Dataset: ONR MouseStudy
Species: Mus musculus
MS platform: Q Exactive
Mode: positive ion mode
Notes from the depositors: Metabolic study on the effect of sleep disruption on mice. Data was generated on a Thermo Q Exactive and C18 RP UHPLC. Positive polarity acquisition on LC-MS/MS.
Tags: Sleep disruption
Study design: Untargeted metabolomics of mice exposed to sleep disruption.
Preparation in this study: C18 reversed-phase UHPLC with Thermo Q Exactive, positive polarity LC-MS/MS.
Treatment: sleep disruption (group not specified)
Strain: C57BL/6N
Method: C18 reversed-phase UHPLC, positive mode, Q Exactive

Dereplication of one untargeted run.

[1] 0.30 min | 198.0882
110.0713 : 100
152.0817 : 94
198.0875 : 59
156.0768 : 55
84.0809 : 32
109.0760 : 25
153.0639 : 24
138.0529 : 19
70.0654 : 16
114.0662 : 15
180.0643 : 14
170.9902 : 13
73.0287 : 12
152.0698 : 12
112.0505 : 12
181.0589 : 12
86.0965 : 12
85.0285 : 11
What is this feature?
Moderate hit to N-Acetylhistidine, CC(=O)NC(Cc1c[nH]cn1)C(=O)O; C8H11N3O3 as [M+H]+. The formula is firmer than the structure.
Peak assignments: 198.0875: C8H12N3O3+ precursor; 156.0768: C6H10N3O2+ loss of C2H2O; 152.0817: C7H10N3O+ loss of CH2O2; 110.0713: C5H8N3+ loss of C3H4O3; 86.0965: C5H12N+; 85.0285: C4H5O2+; 84.0809: C5H10N+; 73.0287: C3H5O2+; 70.0654: C4H8N+

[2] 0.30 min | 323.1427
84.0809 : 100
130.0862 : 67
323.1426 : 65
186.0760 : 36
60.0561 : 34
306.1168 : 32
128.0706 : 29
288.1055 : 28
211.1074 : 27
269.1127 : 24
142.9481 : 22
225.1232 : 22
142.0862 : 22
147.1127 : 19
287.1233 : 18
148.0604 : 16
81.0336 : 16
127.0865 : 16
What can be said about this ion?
Ion C12H23N2O8+, likely [M+H]+ of C12H22N2O8; structure open. Estimated probability 0.94.
Peak assignments: 323.1426: C12H23N2O8+ precursor; 306.1168: C12H20NO8+ loss of NH3; 287.1233: C12H19N2O6+ loss of 2 H2O; 269.1127: C12H17N2O5+ loss of 3 H2O; 225.1232: C11H17N2O3+ loss of CH6O5; 211.1074: C10H15N2O3+; 186.0760: C8H12NO4+; 148.0604: C5H10NO4+; 147.1127: C6H15N2O2+; 142.0862: C7H12NO2+; 130.0862: C6H12NO2+; 128.0706: C6H10NO2+; 127.0865: C6H11N2O+; 84.0809: C5H10N+; 81.0336: C5H5O+

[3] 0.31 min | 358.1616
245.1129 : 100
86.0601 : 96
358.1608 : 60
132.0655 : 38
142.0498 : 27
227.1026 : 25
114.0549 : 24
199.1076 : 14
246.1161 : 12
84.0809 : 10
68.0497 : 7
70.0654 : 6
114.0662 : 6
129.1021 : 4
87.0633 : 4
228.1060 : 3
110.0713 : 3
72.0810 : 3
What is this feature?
Ion C15H24N3O7+, likely [M+H]+ of C15H23N3O7; structure open. Estimated probability 1.00.
Structure candidates for C15H23N3O7 [M+H]+, most likely first: O=C(O)C1CC(O)CN1C(=O)C1CC(O)CN1C(=O)C1CC(O)CN1: 0.23; CCC(=O)NCC(=O)N1CC(O)CC1C(=O)N1CC(O)CC1C(=O)O (in silico): 0.04; not listed: 0.73
Peak assignments: 358.1608: C15H24N3O7+ precursor; 245.1129: C10H17N2O5+; 227.1026: C10H15N2O4+; 199.1076: C9H15N2O3+; 142.0498: C6H8NO3+; 132.0655: C5H10NO3+; 129.1021: C6H13N2O+; 114.0662: C4H8N3O+; 114.0549: C5H8NO2+; 86.0601: C4H8NO+; 84.0809: C5H10N+; 70.0654: C4H8N+; 68.0497: C4H6N+

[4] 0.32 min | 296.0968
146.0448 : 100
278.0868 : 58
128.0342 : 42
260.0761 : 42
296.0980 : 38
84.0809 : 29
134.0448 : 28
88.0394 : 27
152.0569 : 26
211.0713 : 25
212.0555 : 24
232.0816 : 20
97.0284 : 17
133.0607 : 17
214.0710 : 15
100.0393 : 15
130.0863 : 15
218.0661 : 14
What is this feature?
Ion C10H18NO9+, likely [M+H]+ of C10H17NO9; structure open. Class: Carboxylic acids and derivatives. Estimated probability 0.99.
Structure candidates for C10H17NO9 [M+H]+, most likely first: O=C(O)CC(NCC1(O)OC(CO)C(O)C1O)C(=O)O: 0.11; O=C(O)CC(NCC(=O)C(O)C(O)C(O)CO)C(=O)O: 0.05; not listed: 0.84
Peak assignments: 296.0980: C10H18NO9+ precursor; 278.0868: C10H16NO8+ loss of H2O; 260.0761: C10H14NO7+ loss of 2 H2O; 232.0816: C9H14NO6+ loss of CH2O2 + H2O; 218.0661: C8H12NO6+ loss of C2H6O3; 214.0710: C9H12NO5+ loss of CH6O4; 212.0555: C9H10NO5+ loss of CH8O4; 146.0448: C5H8NO4+; 134.0448: C4H8NO4+; 130.0863: C6H12NO2+; 128.0342: C5H6NO3+; 100.0393: C4H6NO2+; 97.0284: C5H5O2+; 88.0394: C3H6NO2+; 84.0809: C5H10N+

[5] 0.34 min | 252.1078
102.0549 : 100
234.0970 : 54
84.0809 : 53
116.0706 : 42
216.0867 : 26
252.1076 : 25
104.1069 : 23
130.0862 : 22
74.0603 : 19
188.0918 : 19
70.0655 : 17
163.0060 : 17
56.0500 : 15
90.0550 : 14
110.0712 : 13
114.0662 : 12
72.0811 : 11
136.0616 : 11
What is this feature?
The ion is C9H18NO7+. This ion alone may not settle the call. Estimated probability 0.97.
Peak assignments: 252.1076: C9H18NO7+ precursor; 234.0970: C9H16NO6+ loss of H2O; 216.0867: C9H14NO5+ loss of 2 H2O; 188.0918: C8H14NO4+ loss of CH2O2 + H2O; 130.0862: C6H12NO2+; 116.0706: C5H10NO2+; 104.1069: C5H14NO+; 102.0549: C4H8NO2+; 90.0550: C3H8NO2+; 84.0809: C5H10N+; 74.0603: C3H8NO+; 72.0811: C4H10N+; 70.0655: C4H8N+; 56.0500: C3H6N+

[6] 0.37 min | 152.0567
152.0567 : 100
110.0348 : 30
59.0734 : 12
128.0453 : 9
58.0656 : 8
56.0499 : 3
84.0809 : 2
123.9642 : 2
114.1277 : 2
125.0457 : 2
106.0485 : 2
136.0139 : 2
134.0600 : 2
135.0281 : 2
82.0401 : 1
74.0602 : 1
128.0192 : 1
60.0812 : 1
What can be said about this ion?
The ion is C5H6N5O+. Class: Imidazopyrimidines. Estimated probability 1.00.
Peak assignments: 152.0567: C5H6N5O+ precursor; 125.0457: C4H5N4O+ loss of HCN; 110.0348: C4H4N3O+ loss of CH2N2; 82.0401: C3H4N3+ loss of C2H2N2O; 56.0499: C3H6N+ loss of C2N4O

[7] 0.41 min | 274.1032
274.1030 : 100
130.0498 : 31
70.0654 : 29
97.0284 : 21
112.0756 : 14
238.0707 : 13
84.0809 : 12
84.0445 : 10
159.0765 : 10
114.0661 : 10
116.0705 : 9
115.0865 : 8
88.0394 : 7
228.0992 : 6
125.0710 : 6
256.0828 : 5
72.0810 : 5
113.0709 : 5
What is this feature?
The ion is C10H16N3O6+. Estimated probability 0.94.
Peak assignments: 274.1030: C10H16N3O6+ precursor; 228.0992: C9H14N3O4+ loss of CH2O2; 159.0765: C6H11N2O3+; 130.0498: C5H8NO3+; 125.0710: C6H9N2O+; 116.0705: C5H10NO2+; 115.0865: C5H11N2O+; 114.0661: C4H8N3O+; 113.0709: C5H9N2O+; 112.0756: C6H10NO+; 97.0284: C5H5O2+; 88.0394: C3H6NO2+; 84.0809: C5H10N+; 84.0445: C4H6NO+; 72.0810: C4H10N+; 70.0654: C4H8N+

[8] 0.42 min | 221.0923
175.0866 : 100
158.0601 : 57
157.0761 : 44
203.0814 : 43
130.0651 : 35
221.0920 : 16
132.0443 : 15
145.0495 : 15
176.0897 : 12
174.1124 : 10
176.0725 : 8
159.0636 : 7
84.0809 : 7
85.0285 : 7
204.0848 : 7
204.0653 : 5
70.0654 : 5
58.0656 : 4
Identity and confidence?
The ion is C11H13N2O3+. Estimated probability 1.00.
Peak assignments: 221.0920: C11H13N2O3+ precursor; 204.0653: C11H10NO3+ loss of NH3; 203.0814: C11H11N2O2+ loss of H2O; 175.0866: C10H11N2O+ loss of CH2O2; 158.0601: C10H8NO+ loss of CH5NO2; 157.0761: C10H9N2+ loss of CH2O2 + H2O; 132.0443: C8H6NO+ loss of C3H7NO2; 130.0651: C9H8N+ loss of C2H5NO3; 85.0285: C4H5O2+; 84.0809: C5H10N+; 70.0654: C4H8N+; 58.0656: C3H8N+
